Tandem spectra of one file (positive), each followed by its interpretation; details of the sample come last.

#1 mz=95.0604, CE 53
(54.034, 100) [C3H4N+ (loss of C2H3N)]
(55.042, 3)
What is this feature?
The ion is C5H7N2+. (p = 1.00). Retention 0.0 min.

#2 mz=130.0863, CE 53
(57.070, 9) [C4H9+ (loss of C2H3NO2)]
(70.029, 4)
(71.013, 76) [C3H3O2+ (loss of C3H9N)]
(74.097, 9) [C4H12N+ (loss of C2O2)]
(85.040, 11)
(88.039, 100) [C3H6NO2+ (loss of C3H6)]
Which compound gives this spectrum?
C6H12NO2+; most likely C6H11NO2 as [M+H]+. No structure assigned. (p = 0.95). Retention 0.0 min.
Structure candidates for C6H11NO2 [M+H]+, most likely first: CC(C)NC(=O)C=CO (in silico), p=9% | 3-propoxyprop-2-enamide, CCCOC=CC(N)=O, p=3% | 3-hydroxy-N-propylprop-2-enamide, CCCNC(=O)C=CO, p=3% | none of these, p=85%

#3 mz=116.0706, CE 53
(58.076, 3)
(70.029, 4) [C3H4NO+ (loss of C2H6O)]
(70.065, 20) [C4H8N+ (loss of CH2O2)]
(71.013, 90) [C3H3O2+ (loss of C2H7N)]
(75.939, 3)
(81.115, 4)
(88.039, 100) [C3H6NO2+ (loss of C2H4)]
(89.870, 4)
(92.003, 5)
(116.071, 13) [precursor]
Identity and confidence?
C5H10NO2+; most likely C5H9NO2 as [M+H]+. No structure assigned. (p = 0.96). Retention 0.0 min.

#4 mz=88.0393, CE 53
(70.065, 16)
(71.013, 100) [C3H3O2+ (loss of NH3)]
(88.039, 28) [precursor]
Which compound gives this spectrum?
The ion is C3H6NO2+. (p = 1.00). Retention 0.1 min.

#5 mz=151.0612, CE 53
(54.034, 3) [C3H4N+ (loss of C3H3N3O)]
(55.029, 6) [C2H3N2+ (loss of C4H4N2O)]
(72.937, 4)
(79.029, 4) [C4H3N2+ (loss of C2H4N2O)]
(82.040, 4) [C3H4N3+ (loss of C3H3NO)]
(87.004, 6)
(92.001, 3) [C4N2O+•]
(94.040, 5) [C4H4N3+ (loss of C2H3NO)]
(106.040, 4) [C5H4N3+ (loss of CH3NO)]
(110.035, 12) [C4H4N3O+ (loss of C2H3N)]
(113.964, 7)
(124.051, 4) [C5H6N3O+ (loss of HCN)]
(133.051, 8) [C6H5N4+ (loss of H2O)]
(151.062, 100) [precursor]
Best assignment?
The ion is C6H7N4O+. Likely class: Imidazopyrimidines. (p = 1.00). Retention 0.1 min.

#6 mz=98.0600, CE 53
(53.989, 4)
(59.048, 3)
(70.065, 8) [C4H8N+ (loss of CO)]
(98.060, 100) [precursor]
Identity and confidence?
The ion is C5H8NO+. (p = 1.00). Retention 0.2 min.
Structure candidates, most likely first: Proline, O=C(O)C1CCCN1 as [M+H-H2O]+, p=11% | 3-prop-2-enylaziridin-2-one, C=CCC1NC1=O as [M+H]+, p=4% | none of these, p=85%

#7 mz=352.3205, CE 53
(67.054, 25) [C5H7+]
(72.081, 79) [C4H10N+]
(81.070, 11) [C6H9+]
(90.091, 19) [C4H12NO+]
(92.001, 17)
(185.109, 11)
(275.132, 10)
(283.036, 12)
(352.321, 100) [precursor]
Annotation?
C22H42NO2+; most likely C22H41NO2 as [M+H]+. No structure assigned. Likely class: Fatty Acyls. (p = 0.91). Retention 0.2 min.
Structure candidates for C22H41NO2 [M+H]+, most likely first: 2-(dimethylamino)ethyl (9Z,12Z)-octadeca-9,12-dienoate, CCCCCC=CCC=CCCCCCCCC(=O)OCCN(C)C, p=25% | CCCCCC=CCC=CCCCCCCCC(=O)OC(C)N(C)C (in silico), p=7% | none of these, p=68%

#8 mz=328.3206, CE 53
(57.070, 18) [C4H9+]
(72.081, 78) [C4H10N+]
(90.091, 13) [C4H12NO+]
(92.003, 14)
(125.008, 12)
(266.951, 13)
(283.262, 29)
(328.321, 100) [precursor]
What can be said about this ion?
C20H42NO2+; most likely C20H41NO2 as [M+H]+. No structure assigned. Likely class: Fatty Acyls. (p = 0.96). Retention 0.2 min.
Structure candidates for C20H41NO2 [M+H]+, most likely first: 2-(dimethylamino)ethyl hexadecanoate, CCCCCCCCCCCCCCCC(=O)OCCN(C)C, p=16% | 1-(dimethylamino)ethyl hexadecanoate, CCCCCCCCCCCCCCCC(=O)OC(C)N(C)C, p=9% | none of these, p=75%

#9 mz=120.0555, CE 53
(52.019, 100) [C3H2N+ (loss of C3H4N2)]
(79.029, 48) [C4H3N2+ (loss of C2H3N)]
(88.048, 21)
(88.868, 20)
(111.962, 19)
Annotation?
The ion is C6H6N3+. (p = 0.95). Retention 0.2 min.

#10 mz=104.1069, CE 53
(58.065, 65) [C3H8N+ (loss of C2H6O)]
(60.081, 28) [C3H10N+ (loss of C2H4O)]
(104.107, 100) [precursor]
Best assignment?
The ion is C5H14NO+. Likely class: Organonitrogen compounds. (p = 1.00). Retention 0.2 min.

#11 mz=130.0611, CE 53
(57.070, 11)
(70.029, 3)
(71.013, 87) [C3H3O2+ (loss of CH5N3)]
(74.097, 11)
(85.040, 14) [C3H5N2O+ (loss of CH3NO)]
(88.039, 100) [C3H6NO2+ (loss of CH2N2)]
Best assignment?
C4H8N3O2+; most likely C4H7N3O2 as [M+H]+. No structure assigned. (p = 0.98). Retention 0.3 min.

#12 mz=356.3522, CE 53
(72.081, 98) [C4H10N+]
(81.016, 31)
(90.091, 27) [C4H12NO+]
(179.016, 26)
(195.002, 27)
(245.016, 35)
(356.352, 100) [precursor]
Which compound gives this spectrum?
The ion is C22H46NO2+. (p = 0.91). Retention 0.3 min.
Structure candidates, most likely first: 2-(dimethylamino)ethyl octadecanoate, CCCCCCCCCCCCCCCCCC(=O)OCCN(C)C as [M+H]+, p=9% | 2-hexadecyl-4,4-dimethylmorpholin-4-ium-2-ol, CCCCCCCCCCCCCCCCC1(O)C[N+](C)(C)CCO1 as [M]+, p=4% | 4-aminobutyl octadecanoate, CCCCCCCCCCCCCCCCCC(=O)OCCCCN as [M+H]+, p=4% | none of these, p=83%

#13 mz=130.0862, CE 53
(57.070, 10) [C4H9+ (loss of C2H3NO2)]
(70.029, 5) [C3H4NO+ (loss of C3H8O)]
(71.013, 87) [C3H3O2+ (loss of C3H9N)]
(74.096, 10) [C4H12N+ (loss of C2O2)]
(85.040, 15)
(88.039, 100) [C3H6NO2+ (loss of C3H6)]
What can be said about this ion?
The ion is C6H12NO2+. (p = 1.00). Retention 0.4 min.

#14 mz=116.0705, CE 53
(70.029, 5) [C3H4NO+ (loss of C2H6O)]
(70.065, 31) [C4H8N+ (loss of CH2O2)]
(71.013, 100) [C3H3O2+ (loss of C2H7N)]
(88.039, 93) [C3H6NO2+ (loss of C2H4)]
(89.116, 4)
(92.002, 4)
(116.071, 18) [precursor]
Which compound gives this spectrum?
C5H10NO2+; most likely C5H9NO2 as [M+H]+. No structure assigned. (p = 0.97). Retention 0.4 min.

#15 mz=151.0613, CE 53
(55.029, 7) [C2H3N2+ (loss of C4H4N2O)]
(67.029, 3) [C3H3N2+ (loss of C3H4N2O)]
(81.045, 4) [C4H5N2+ (loss of C2H2N2O)]
(82.040, 4) [C3H4N3+ (loss of C3H3NO)]
(87.004, 3)
(94.040, 5) [C4H4N3+ (loss of C2H3NO)]
(106.040, 4) [C5H4N3+ (loss of CH3NO)]
(110.035, 9) [C4H4N3O+ (loss of C2H3N)]
(113.964, 4)
(118.087, 2)
(133.051, 7) [C6H5N4+ (loss of H2O)]
(151.062, 100) [precursor]
Which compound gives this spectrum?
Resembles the [M+H]+ spectrum of Hypoxanthine (O=c1[nH]cnc2[nH]cnc12, m/z 137.0458); the precursor differs by +CH2. That gives C6H6N4O ([M+H]+). The formula is firmer than the structure. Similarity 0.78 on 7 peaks. Retention 0.4 min.

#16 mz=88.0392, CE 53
(50.991, 2)
(70.065, 14)
(71.013, 100) [C3H3O2+ (loss of NH3)]
(88.039, 23) [precursor]
Identity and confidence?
The ion is C3H6NO2+. (p = 1.00). Retention 0.4 min.

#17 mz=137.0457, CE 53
(51.076, 8)
(79.070, 9)
(82.040, 10) [C3H4N3+ (loss of C2HNO)]
(94.040, 12) [C4H4N3+ (loss of HNCO)]
(108.054, 11)
(110.035, 9) [C4H4N3O+ (loss of HCN)]
(137.046, 100) [precursor]
Best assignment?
C5H5N4O+; most likely C5H4N4O as [M+H]+. No structure assigned. (p = 0.98). Retention 0.5 min.
Structure candidates for C5H4N4O [M+H]+, most likely first: Hypoxanthine, Oc1ncnc2nc[nH]c12, p=47% | 1,6-dihydropurin-2-one, O=C1N=C2N=CN=C2CN1, p=8% | 1,8-dihydropurin-6-one, O=c1[nH]cnc2c1=NCN=2, p=6% | none of these, p=39%

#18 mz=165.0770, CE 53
(69.045, 10) [C3H5N2+ (loss of C4H4N2O)]
(77.091, 7)
(81.045, 9) [C4H5N2+ (loss of C3H4N2O)]
(124.050, 8) [C5H6N3O+ (loss of C2H3N)]
(158.902, 6)
(165.077, 100) [precursor]
What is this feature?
The ion is C7H9N4O+. (p = 0.97). Retention 0.6 min.

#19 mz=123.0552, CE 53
(80.050, 19) [C5H6N+ (loss of HNCO)]
(95.060, 17) [C5H7N2+ (loss of CO)]
(96.044, 9) [C5H6NO+ (loss of HCN)]
(117.836, 8)
(123.055, 100) [precursor]
Best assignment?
C6H7N2O+; most likely C6H6N2O as [M+H]+. No structure assigned. (p = 0.91). Retention 0.6 min.
Structure candidates, most likely first: Nicotinamide, NC(=O)c1cccnc1 as [M+H]+, p=34% | Isonicotinamide, NC(=O)c1ccncc1 as [M+H]+, p=11% | gaboxadol, Oc1noc2c1CCNC2 as [M+H-H2O]+, p=3% | none of these, p=52%

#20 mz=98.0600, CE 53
(57.034, 4) [C3H5O+ (loss of C2H3N)]
(57.045, 3)
(70.066, 4) [C4H8N+ (loss of CO)]
(78.076, 3)
(98.060, 100) [precursor]
What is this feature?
The ion is C5H8NO+. (p = 0.97). Retention 0.6 min.

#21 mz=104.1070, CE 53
(53.060, 3)
(58.065, 50) [C3H8N+ (loss of C2H6O)]
(60.081, 26) [C3H10N+ (loss of C2H4O)]
(92.003, 11)
(104.107, 100) [precursor]
Which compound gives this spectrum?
The ion is C5H14NO+. (p = 1.00). Retention 0.6 min.

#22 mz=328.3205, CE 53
(57.070, 13) [C4H9+]
(72.081, 93) [C4H10N+]
(90.091, 17) [C4H12NO+]
(140.012, 13)
(283.263, 26) [C18H35O2+ (loss of C2H7N)]
(328.321, 100) [precursor]
What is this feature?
C20H42NO2+; most likely C20H41NO2 as [M+H]+. No structure assigned. Likely class: Fatty Acyls. (p = 0.99). Retention 0.6 min.
Structure candidates for C20H41NO2 [M+H]+, most likely first: 1-(dimethylamino)ethyl hexadecanoate, CCCCCCCCCCCCCCCC(=O)OC(C)N(C)C, p=21% | 2-(dimethylamino)ethyl hexadecanoate, CCCCCCCCCCCCCCCC(=O)OCCN(C)C, p=10% | none of these, p=69%

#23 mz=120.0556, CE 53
(52.019, 100) [C3H2N+ (loss of C3H4N2)]
(59.956, 20)
(77.101, 22)
(79.029, 66) [C4H3N2+ (loss of C2H3N)]
(92.004, 24)
What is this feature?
The ion is C6H6N3+. (p = 0.94). Retention 0.6 min.

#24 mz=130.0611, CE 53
(57.070, 10)
(70.029, 3)
(71.013, 76) [C3H3O2+ (loss of CH5N3)]
(74.096, 9)
(84.081, 2)
(85.040, 11) [C3H5N2O+ (loss of CH3NO)]
(88.039, 100) [C3H6NO2+ (loss of CH2N2)]
(92.001, 2)
Best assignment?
C4H8N3O2+; most likely C4H7N3O2 as [M+H]+. No structure assigned. (p = 0.98). Retention 0.7 min.

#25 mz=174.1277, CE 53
(52.068, 13)
(91.054, 23) [C7H7+ (loss of C5H9N)]
(109.116, 15)
(118.065, 19) [C8H8N+ (loss of C4H8)]
(132.081, 19) [C9H10N+ (loss of C3H6)]
(144.081, 21) [C10H10N+ (loss of C2H6)]
(158.098, 19)
(174.128, 100) [precursor]
Best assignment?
C12H16N+; most likely C12H15N as [M+H]+. No structure assigned. (p = 0.95). Retention 0.7 min.
Structure candidates for C12H15N [M+H]+, most likely first: 2,2,4-Trimethyl-1,2-dihydroquinoline, CC1=CC(C)(C)Nc2ccccc21, p=49% | none of these, p=51%

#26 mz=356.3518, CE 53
(66.015, 19)
(72.081, 85) [C4H10N+]
(74.961, 19)
(77.064, 22)
(90.091, 39) [C4H12NO+]
(106.927, 23)
(356.353, 100) [precursor]
Identity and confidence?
The ion is C22H46NO2+. (p = 0.97). Retention 0.7 min.
Structure candidates for C22H45NO2 [M+H]+, most likely first: N-(4-hydroxybutyl)octadecanamide, CCCCCCCCCCCCCCCCCC(=O)NCCCCO, p=8% | 2-(dimethylamino)ethyl octadecanoate, CCCCCCCCCCCCCCCCCC(=O)OCCN(C)C, p=4% | 4-aminobutyl octadecanoate, CCCCCCCCCCCCCCCCCC(=O)OCCCCN, p=4% | none of these, p=84%

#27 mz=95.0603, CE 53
(54.034, 100) [C3H4N+ (loss of C2H3N)]
(55.042, 2)
Best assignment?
The ion is C5H7N2+. (p = 1.00). Retention 0.8 min.

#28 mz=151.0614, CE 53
(55.030, 4) [C2H3N2+ (loss of C4H4N2O)]
(67.029, 4) [C3H3N2+ (loss of C3H4N2O)]
(79.028, 2) [C4H3N2+ (loss of C2H4N2O)]
(82.040, 3) [C3H4N3+ (loss of C3H3NO)]
(87.004, 5)
(94.040, 6) [C4H4N3+ (loss of C2H3NO)]
(110.035, 8) [C4H4N3O+ (loss of C2H3N)]
(124.050, 3) [C5H6N3O+ (loss of HCN)]
(133.051, 7) [C6H5N4+ (loss of H2O)]
(151.062, 100) [precursor]
What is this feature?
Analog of Hypoxanthine (O=c1[nH]cnc2[nH]cnc12); mass difference +14.0157, +CH2. So [M+H]+ of C6H6N4O. The scaffold is a hypothesis. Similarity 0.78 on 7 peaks. Retention 0.8 min.

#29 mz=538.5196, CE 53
(55.055, 12) [C4H7+]
(56.050, 14) [C3H6N+]
(67.042, 12)
(67.054, 15) [C5H7+]
(79.054, 13) [C6H7+]
(80.049, 12) [C5H6N+]
(81.057, 12)
(81.070, 9) [C6H9+]
(82.065, 55) [C5H8N+]
(94.065, 8) [C6H8N+]
(95.073, 7)
(96.081, 10) [C6H10N+]
(264.269, 75) [C18H34N+]
(520.509, 100) [C34H66NO2+ (loss of H2O)]
Identity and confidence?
Level 3: Cer 18:1;O2/16:0 | C34H67NO3 | [M+H]+. Retention 0.9 min.

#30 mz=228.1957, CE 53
(55.055, 64) [C4H7+]
(67.054, 89) [C5H7+]
(69.070, 25) [C5H9+]
(79.054, 19) [C6H7+]
(81.070, 65) [C6H9+]
(83.086, 31) [C6H11+]
(93.070, 15) [C7H9+]
(95.086, 100) [C7H11+]
(97.101, 16) [C7H13+]
(109.101, 42) [C8H13+]
(175.148, 40) [C13H19+ (loss of 2 H2O + NH3)]
(193.159, 29) [C13H21O+ (loss of H2O + NH3)]
(211.170, 14) [C13H23O2+ (loss of NH3)]
(228.196, 20) [precursor]
Which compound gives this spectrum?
The ion is C13H26NO2+. (p = 1.00). Retention 0.9 min.

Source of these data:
Instrument: Thermo Q Exactive Orbitrap
Preparation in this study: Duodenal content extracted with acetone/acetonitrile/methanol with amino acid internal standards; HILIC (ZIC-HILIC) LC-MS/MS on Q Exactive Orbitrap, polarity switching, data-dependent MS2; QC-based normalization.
Run type: pooled QC
This injection: sample source: Quality Control; treatment group: Quality Control; material: Duodenum; chromatography: HILIC; Merck SeQuant ZIC-HILIC (150 x 2.1 mm, 5 µm)
Title: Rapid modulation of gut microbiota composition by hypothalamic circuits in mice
